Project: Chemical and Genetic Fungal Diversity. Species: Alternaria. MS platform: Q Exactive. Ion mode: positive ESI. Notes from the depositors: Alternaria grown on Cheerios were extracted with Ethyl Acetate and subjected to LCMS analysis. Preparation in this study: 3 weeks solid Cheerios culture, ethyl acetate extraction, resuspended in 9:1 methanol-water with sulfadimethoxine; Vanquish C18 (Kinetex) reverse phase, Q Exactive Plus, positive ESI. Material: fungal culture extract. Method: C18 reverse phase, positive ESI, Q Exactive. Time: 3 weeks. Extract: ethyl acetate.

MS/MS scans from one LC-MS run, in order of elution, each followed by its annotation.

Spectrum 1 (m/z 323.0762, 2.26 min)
strong (>30%): 287.0550 [C15H11O6+ (loss of 2 H2O)] 305.0655 [C15H13O7+ (loss of H2O)]
medium (5-30%): 243.0651 [C14H11O4+ (loss of CH4O4)] 269.0445 [C15H9O5+ (loss of 3 H2O)] 288.0583 306.0688
weak (<5%): 56.9651 69.0701 83.0858 84.9601 97.1014 120.0806 165.0659 213.0073 215.0709 231.0647 241.0497 245.0448 259.0609 [C14H11O5+ (loss of CH2O2 + H2O)] 261.0750 270.0474 272.0802 274.9976 277.0691 281.0988 290.0909 323.0750 [precursor]
ID: Ion C15H15O8+, likely [M+H]+ of C15H14O8; structure open. (p = 0.98).
Candidates for C15H14O8 [M+H]+, with the chance of each: COc1cc(O)c(C(=O)O)c(C2=CC(=O)OC2(C)CC(=O)O)c1 (0.20); Altenuic acid IV, COc1cc(O)c(C(=O)O)c(C(=CC(=O)O)C(C)=CC(=O)O)c1 (0.06); none of these (0.74)

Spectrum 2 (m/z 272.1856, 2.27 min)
strong (>30%): 58.0654 [C3H8N+] 272.1858 [precursor]
medium (5-30%): 81.0699 [C6H9+] 84.0808 [C5H10N+] 123.1168 [C9H15+] 140.1434 [C9H18N+]
weak (<5%): 57.0702 59.0688 67.0544 69.0699 83.0856 95.0856 101.0347 109.1011 115.0390 [C5H7O3+] 124.1204 132.0447 133.0496 150.0553 169.0973 187.1080 191.0337 197.0920 218.0810 241.0498 254.1022 255.0654 258.0525
ID: Ion C14H26NO4+, likely [M+H]+ of C14H25NO4; structure open. (p = 0.95).
Candidates for C14H25NO4 [M+H]+, with the chance of each: COC(=O)CCC(=O)OC1CC(C)(C)NC(C)(C)C1 (0.25); CC1(C)CC(OC(=O)CCCC(=O)O)CC(C)(C)N1 (0.23); CC(CC(=O)OC1CC(C)(C)NC(C)(C)C1)C(=O)O (0.04); none of these (0.48)

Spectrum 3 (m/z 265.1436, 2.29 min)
strong (>30%): 81.0700 [C6H9+] 95.0856 [C7H11+] 99.0441 [C5H7O2+] 135.0805 [C9H11O+] 139.0394 [C7H7O3+] 175.0754 [C11H11O2+ (loss of C4H10O2)] 193.0859 [C11H13O3+ (loss of C4H8O)] 201.1273 [C14H17O+ (loss of CH2O2 + H2O)] 203.1066 [C13H15O2+ (loss of C2H6O2)] 247.0600 247.1321 [C15H19O3+ (loss of H2O)] 265.1439 [precursor]
medium (5-30%): 69.0700 [C5H9+] 93.0700 [C7H9+] 107.0858 [C8H11+] 109.1012 [C8H13+] 119.0856 [C9H11+] 121.1011 123.1169 [C9H15+] 125.0056 145.1013 [C11H13+] 159.0805 [C11H11O+] 159.1168 [C12H15+] 161.0958 [C11H13O+] 165.0910 [C10H13O2+] 168.0784 [C9H12O3+•] 173.1328 [C13H17+ (loss of C2H4O4)] 187.1118 [C13H15O+ (loss of C2H6O3)]
ID: The ion is C15H21O4+. (p = 1.00)
